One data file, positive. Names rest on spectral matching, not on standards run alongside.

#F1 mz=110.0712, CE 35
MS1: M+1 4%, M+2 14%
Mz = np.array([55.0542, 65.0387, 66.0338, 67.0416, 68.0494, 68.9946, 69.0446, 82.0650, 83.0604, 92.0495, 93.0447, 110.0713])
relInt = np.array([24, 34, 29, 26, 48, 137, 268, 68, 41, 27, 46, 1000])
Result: The ion is C5H8N3+. Estimated probability 1.00. Eluted at 0.6 min.
Assigned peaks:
m/z 55.0542 C4H7+ loss of CHN3
m/z 66.0338 C4H4N+ loss of CH4N2
m/z 68.0494 C4H6N+ loss of CH2N2
m/z 69.0446 C3H5N2+ loss of C2H3N
m/z 83.0604 C4H7N2+ loss of HCN
m/z 93.0447 C5H5N2+ loss of NH3
m/z 110.0713 C5H8N3+ (precursor)

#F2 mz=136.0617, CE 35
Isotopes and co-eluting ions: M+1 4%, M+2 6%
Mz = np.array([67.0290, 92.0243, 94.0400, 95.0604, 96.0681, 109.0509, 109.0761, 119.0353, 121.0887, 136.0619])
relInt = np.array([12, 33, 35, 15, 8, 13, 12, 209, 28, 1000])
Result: C5H5N5, seen as [M+H]+. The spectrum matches Adenine, Nc1ncnc2[nH]cnc12 (MSI level 2). Eluted at 0.6 min.
Assigned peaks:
m/z 67.0290 C3H3N2+ loss of C2H3N3
m/z 92.0243 C4H2N3+ loss of CH4N2
m/z 94.0400 C4H4N3+ loss of CH2N2
m/z 109.0509 C4H5N4+ loss of HCN
m/z 119.0353 C5H3N4+ loss of NH3
m/z 136.0619 C5H6N5+ (precursor)

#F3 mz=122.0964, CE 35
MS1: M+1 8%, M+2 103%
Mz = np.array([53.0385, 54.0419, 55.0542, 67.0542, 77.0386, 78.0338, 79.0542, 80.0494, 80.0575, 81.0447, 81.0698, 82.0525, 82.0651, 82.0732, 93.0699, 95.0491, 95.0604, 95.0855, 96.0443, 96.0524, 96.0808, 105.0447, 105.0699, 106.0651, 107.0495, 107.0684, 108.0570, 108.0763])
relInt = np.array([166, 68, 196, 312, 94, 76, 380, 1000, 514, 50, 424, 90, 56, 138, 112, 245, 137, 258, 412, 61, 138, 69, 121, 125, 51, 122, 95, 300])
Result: The ion is C8H12N+. Estimated probability 0.97. Eluted at 0.6 min.
Assigned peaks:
m/z 53.0385 C4H5+ loss of C4H7N
m/z 55.0542 C4H7+ loss of C4H5N
m/z 67.0542 C5H7+ loss of C3H5N
m/z 77.0386 C6H5+ loss of C2H7N
m/z 78.0338 C5H4N+ loss of C3H8
m/z 79.0542 C6H7+ loss of C2H5N
m/z 80.0494 C5H6N+ loss of C3H6
m/z 81.0698 C6H9+ loss of C2H3N
m/z 82.0651 C5H8N+ loss of C3H4
m/z 93.0699 C7H9+ loss of CH3N
m/z 95.0855 C7H11+ loss of HCN
m/z 96.0808 C6H10N+ loss of C2H2
m/z 105.0699 C8H9+ loss of NH3
m/z 106.0651 C7H8N+ loss of CH4

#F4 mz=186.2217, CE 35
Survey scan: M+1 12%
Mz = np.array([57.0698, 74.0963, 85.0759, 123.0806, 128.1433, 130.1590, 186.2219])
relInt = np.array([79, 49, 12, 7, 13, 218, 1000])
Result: Neutral formula C12H27N ([M+H]+); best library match Tributylamine, SMILES CCCCN(CCCC)CCCC. Eluted at 0.6 min.
Assigned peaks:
m/z 57.0698 C4H9+ (*CCCC)
m/z 74.0963 C4H12N+ loss of C8H16
m/z 128.1433 C8H18N+ (*N(CCCC)CCCC)
m/z 130.1590 C8H20N+ (*N(CCCC)CCCC)
m/z 186.2219 C12H28N+ (precursor)

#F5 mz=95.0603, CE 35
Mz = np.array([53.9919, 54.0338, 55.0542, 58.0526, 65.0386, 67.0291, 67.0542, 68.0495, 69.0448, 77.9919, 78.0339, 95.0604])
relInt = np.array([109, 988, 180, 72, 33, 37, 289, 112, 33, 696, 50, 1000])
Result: The ion is C5H7N2+. Estimated probability 0.97. Eluted at 0.6 min.
Assigned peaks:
m/z 54.0338 C3H4N+ loss of C2H3N
m/z 55.0542 C4H7+ loss of CN2
m/z 68.0495 C4H6N+ loss of HCN
m/z 78.0339 C5H4N+ loss of NH3
m/z 95.0604 C5H7N2+ (precursor)

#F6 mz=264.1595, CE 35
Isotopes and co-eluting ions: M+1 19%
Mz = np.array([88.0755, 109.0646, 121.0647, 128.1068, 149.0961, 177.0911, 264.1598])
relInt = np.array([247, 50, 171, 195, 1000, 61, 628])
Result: The ion is C15H22NO3+. Estimated probability 1.00. Eluted at 0.6 min.
Assigned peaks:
m/z 88.0755 C4H10NO+ loss of C11H12O2
m/z 109.0646 C7H9O+ loss of C8H13NO2
m/z 121.0647 C8H9O+ loss of C7H13NO2
m/z 128.1068 C7H14NO+ loss of C8H8O2
m/z 149.0961 C10H13O+ loss of C5H9NO2
m/z 177.0911 C11H13O2+ loss of C4H9NO
m/z 264.1598 C15H22NO3+ (precursor)

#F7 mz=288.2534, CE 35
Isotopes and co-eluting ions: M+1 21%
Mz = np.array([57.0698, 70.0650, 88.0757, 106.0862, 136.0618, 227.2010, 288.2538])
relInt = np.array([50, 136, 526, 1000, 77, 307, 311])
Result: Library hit: Lauryl diethanolamide; C16H33NO3; [M+H]+; CCCCCCCCCCCC(=O)N(CCO)CCO. Branching and double-bond position are not determined by this spectrum. Eluted at 0.6 min.
Assigned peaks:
m/z 57.0698 C4H9+
m/z 70.0650 C4H8N+
m/z 88.0757 C4H10NO+
m/z 106.0862 C4H12NO2+ loss of C12H22O
m/z 227.2010 C14H27O2+ loss of C2H7NO
m/z 288.2538 C16H34NO3+ (precursor)

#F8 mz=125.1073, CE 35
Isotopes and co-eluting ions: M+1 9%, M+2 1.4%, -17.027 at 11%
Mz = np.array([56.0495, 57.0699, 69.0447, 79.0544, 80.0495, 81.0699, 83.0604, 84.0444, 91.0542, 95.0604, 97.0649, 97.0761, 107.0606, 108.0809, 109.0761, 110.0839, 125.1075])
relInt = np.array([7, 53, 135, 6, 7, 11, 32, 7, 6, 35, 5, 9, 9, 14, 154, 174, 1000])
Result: The ion is C7H13N2+. Estimated probability 1.00. Eluted at 0.6 min.
Assigned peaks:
m/z 56.0495 C3H6N+ loss of C4H7N
m/z 57.0699 C4H9+ loss of C3H4N2
m/z 69.0447 C3H5N2+ loss of C4H8
m/z 80.0495 C5H6N+ loss of C2H7N
m/z 81.0699 C6H9+ loss of CH4N2
m/z 83.0604 C4H7N2+ loss of C3H6
m/z 95.0604 C5H7N2+ loss of C2H6
m/z 97.0761 C5H9N2+ loss of C2H4
m/z 108.0809 C7H10N+ loss of NH3
m/z 109.0761 C6H9N2+ loss of CH4
m/z 125.1075 C7H13N2+ (precursor)

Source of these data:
Organism: Homo sapiens
Mass spectrometer: Thermo Orbitrap Fusion Lumos Tribrid
Study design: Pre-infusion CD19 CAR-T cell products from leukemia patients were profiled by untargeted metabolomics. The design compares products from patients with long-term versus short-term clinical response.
Method: HILIC positive mode
Material: pre-infusion CD19 CAR-T cells
Clinical group: leukemia
Sample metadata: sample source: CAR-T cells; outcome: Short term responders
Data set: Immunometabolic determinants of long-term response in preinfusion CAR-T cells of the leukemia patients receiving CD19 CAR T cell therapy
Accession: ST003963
